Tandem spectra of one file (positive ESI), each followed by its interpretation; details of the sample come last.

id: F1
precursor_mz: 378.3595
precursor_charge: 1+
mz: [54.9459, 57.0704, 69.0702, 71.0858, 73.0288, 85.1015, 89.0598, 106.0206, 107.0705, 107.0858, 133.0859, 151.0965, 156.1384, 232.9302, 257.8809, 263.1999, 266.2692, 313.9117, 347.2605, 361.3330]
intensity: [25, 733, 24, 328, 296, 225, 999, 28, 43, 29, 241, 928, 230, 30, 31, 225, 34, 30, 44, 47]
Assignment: Fragment formulas: 151.0965 C6H15O4+, 57.0704 C4H9+. The ion is C21H48NO4+. (p = 0.99). tR 349 s.

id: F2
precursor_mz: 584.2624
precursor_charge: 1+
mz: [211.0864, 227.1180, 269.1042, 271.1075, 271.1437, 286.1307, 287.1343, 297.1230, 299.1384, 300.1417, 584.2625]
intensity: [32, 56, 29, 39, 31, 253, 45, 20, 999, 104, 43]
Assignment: Unknown. tR 356 s.

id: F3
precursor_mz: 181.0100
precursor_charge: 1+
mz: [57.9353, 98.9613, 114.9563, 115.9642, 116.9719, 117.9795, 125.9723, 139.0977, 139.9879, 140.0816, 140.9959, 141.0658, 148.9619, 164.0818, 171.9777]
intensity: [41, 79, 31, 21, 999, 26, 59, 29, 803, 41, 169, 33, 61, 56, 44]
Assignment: Unknown. tR 424 s.

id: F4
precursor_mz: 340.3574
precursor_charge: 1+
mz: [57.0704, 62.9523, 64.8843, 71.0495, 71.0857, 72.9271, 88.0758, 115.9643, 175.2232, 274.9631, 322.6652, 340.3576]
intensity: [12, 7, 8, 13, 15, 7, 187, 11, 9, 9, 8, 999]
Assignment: Fragment formulas: 88.0758 C4H10NO+, 71.0857 C5H11+. Likely formula C22H45NO ([M+H]+, ion C22H46NO+). (p = 0.97). tR 370 s.
Possible structures for C22H45NO [M+H]+ (probability): N-octadecylbutanamide, CCCCCCCCCCCCCCCCCCNC(=O)CCC: 47% | 2-methyl-N-octadecylpropanamide, CCCCCCCCCCCCCCCCCCNC(=O)C(C)C: 4% | other: 49%

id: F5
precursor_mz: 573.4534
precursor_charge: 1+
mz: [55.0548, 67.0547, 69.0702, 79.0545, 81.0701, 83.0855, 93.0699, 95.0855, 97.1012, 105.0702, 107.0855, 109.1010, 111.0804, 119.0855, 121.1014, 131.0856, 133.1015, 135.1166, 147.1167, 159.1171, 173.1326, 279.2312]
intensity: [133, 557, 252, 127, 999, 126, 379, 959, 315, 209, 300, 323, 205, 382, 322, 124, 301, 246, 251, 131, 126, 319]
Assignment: Main product ions: 119.0855 C9H11+, 109.1010 C8H13+, 95.0855 C7H11+, 93.0699 C7H9+, 81.0701 C6H9+, 67.0547 C5H7+. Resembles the [M+H]+ spectrum of 4,5,9,9,13,20,20-heptamethyl-24-oxahexacyclo[17.3.2.0<1,18>.0<4,17>.0<5,14>.0< 8,13>]tetracos-10-yl acetate (CC(=O)OC1CCC2(C)C(CCC3(C)C2CCC2C4C5OCC4(CCC5(C)C)CCC23C)C1(C)C, m/z 485.3989); the precursor differs by +C4H8O2. So [M+H]+ of C36H60O5. The formula is firmer than the structure. tR 346 s.

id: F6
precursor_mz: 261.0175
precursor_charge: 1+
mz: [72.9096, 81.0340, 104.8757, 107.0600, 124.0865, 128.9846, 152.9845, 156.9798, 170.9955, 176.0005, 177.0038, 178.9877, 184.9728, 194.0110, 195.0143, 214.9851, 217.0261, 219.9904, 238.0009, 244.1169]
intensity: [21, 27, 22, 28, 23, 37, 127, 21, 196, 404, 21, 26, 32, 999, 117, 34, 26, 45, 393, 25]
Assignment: No confident match or formula. tR 392 s.

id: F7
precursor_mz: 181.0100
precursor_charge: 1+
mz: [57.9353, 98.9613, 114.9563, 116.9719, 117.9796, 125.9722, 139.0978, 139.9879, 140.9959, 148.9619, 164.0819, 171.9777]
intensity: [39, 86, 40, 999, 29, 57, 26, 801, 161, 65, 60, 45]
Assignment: Unknown. tR 383 s.

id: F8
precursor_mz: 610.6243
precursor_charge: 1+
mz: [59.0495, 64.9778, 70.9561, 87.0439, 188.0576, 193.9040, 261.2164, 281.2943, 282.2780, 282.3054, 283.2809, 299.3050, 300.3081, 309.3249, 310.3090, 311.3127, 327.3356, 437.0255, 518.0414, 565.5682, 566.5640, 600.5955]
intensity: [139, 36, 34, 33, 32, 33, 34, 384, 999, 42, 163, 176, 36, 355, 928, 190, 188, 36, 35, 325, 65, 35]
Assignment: The ion is C38H80N3O2+. This ion alone may not settle the call. (p = 0.92). tR 443 s.

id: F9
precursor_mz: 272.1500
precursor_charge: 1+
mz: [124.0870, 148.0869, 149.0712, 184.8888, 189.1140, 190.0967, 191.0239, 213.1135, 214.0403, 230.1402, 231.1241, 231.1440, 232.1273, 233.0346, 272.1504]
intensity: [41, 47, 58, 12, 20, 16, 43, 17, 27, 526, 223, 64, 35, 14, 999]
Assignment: The ion is C14H18N5O+. This ion alone may not settle the call. (p = 0.96). tR 462 s.

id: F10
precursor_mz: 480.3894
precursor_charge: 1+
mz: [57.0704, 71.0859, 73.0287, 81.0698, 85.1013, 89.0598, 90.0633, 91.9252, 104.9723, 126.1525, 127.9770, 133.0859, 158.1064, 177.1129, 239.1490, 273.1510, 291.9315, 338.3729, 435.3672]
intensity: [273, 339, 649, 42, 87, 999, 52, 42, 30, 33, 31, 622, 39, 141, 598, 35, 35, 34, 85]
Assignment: Main product ions: 239.1490 C10H23O6+, 73.0287 C3H5O2+, 71.0859 C5H11+, 57.0704 C4H9+. Likely formula C25H50O7 ([M+NH4]+, ion C25H54NO7+). Likely class: Carboxylic acids and derivatives. (p = 0.93). tR 348 s.
Possible structures for C25H50O7 [M+NH4]+ (probability): CCCCCCCCCCCCCCOCCOCCOCCOCCOCCOC=O (in silico): 11% | CCCCCCCCCCCCCOCCOCCOCCOCCOCCOC(C)=O: 5% | other: 84%

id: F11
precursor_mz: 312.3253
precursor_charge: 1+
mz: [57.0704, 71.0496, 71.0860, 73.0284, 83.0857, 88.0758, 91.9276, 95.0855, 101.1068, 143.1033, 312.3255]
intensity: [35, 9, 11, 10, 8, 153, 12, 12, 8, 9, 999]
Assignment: Fragment formulas: 88.0758 C4H10NO+, 57.0704 C4H9+. Likely formula C20H41NO ([M+H]+, ion C20H42NO+). (p = 0.96). tR 356 s.
Possible structures for C20H41NO [M+H]+ (probability): N-hexadecylbutanamide, CCCCCCCCCCCCCCCCNC(=O)CCC: 35% | N-hexadecyl-2-methylpropanamide, CCCCCCCCCCCCCCCCNC(=O)C(C)C: 4% | other: 61%

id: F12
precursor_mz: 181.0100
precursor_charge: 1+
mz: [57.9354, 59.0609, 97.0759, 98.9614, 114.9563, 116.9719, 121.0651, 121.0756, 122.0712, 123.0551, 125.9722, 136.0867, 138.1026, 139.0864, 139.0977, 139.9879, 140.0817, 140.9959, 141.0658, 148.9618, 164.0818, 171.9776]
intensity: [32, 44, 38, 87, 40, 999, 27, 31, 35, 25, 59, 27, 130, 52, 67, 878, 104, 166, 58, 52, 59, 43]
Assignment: No annotation. tR 455 s.

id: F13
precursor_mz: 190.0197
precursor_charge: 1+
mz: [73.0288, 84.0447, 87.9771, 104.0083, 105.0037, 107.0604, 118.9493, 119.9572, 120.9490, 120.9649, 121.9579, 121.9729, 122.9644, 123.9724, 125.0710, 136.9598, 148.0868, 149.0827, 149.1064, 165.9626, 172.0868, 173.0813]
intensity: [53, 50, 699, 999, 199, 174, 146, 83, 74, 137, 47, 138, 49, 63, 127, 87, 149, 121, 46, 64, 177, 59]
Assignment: No annotation. tR 454 s.

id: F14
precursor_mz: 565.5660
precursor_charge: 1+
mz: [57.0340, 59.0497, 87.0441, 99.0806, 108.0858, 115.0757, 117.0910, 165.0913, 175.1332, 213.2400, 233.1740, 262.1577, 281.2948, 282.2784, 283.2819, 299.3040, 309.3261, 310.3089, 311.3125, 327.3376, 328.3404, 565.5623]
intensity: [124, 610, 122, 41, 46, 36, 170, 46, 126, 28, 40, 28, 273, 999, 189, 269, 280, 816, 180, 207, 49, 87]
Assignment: Fragment formulas: 310.3089 C20H40NO+, 282.2784 C18H36NO+. Likely formula C36H72N2O2 ([M+H]+, ion C36H73N2O2+). (p = 1.00). tR 403 s.
Possible structures for C36H72N2O2 [M+H]+ (probability): N-[2-(hexadecanoylamino)ethyl]octadecanamide, CCCCCCCCCCCCCCCCCC(=O)NCCNC(=O)CCCCCCCCCCCCCCC: 56% | other: 44%

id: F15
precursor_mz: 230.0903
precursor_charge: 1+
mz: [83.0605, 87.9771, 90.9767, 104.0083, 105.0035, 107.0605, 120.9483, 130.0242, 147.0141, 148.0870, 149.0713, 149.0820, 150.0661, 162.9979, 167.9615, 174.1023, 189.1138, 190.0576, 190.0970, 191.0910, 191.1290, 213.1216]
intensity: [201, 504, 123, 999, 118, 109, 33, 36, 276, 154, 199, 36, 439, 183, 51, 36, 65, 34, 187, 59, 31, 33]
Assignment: No annotation. tR 458 s.

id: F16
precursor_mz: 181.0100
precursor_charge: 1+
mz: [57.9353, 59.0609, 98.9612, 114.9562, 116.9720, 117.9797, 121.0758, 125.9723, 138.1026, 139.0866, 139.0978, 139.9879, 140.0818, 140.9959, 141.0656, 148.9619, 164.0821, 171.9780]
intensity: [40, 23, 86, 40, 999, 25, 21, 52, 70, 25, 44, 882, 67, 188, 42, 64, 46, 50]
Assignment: No confident match or formula. tR 445 s.

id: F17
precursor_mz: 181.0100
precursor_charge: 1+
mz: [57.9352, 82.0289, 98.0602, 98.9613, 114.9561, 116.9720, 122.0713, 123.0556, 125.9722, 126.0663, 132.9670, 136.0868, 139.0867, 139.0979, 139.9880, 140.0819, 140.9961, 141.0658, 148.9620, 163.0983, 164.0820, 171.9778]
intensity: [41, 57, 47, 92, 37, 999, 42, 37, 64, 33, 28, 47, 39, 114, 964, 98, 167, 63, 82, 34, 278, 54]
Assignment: No annotation. tR 351 s.

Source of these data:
Species: Mus musculus
Acquired on: Q Exactive
Preparation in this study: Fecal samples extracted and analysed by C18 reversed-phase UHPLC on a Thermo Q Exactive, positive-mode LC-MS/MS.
Strain: C57BL/6N
Time: day 4 of sleep disruption
Treatment: control (no sleep disruption)
Medium: regular chow diet
Method: C18 RP UHPLC, Q Exactive, positive mode
Material: feces
Latitude and longitude as deposited: 42.06 N, 87.67 W
Data set: ONR MouseStudy
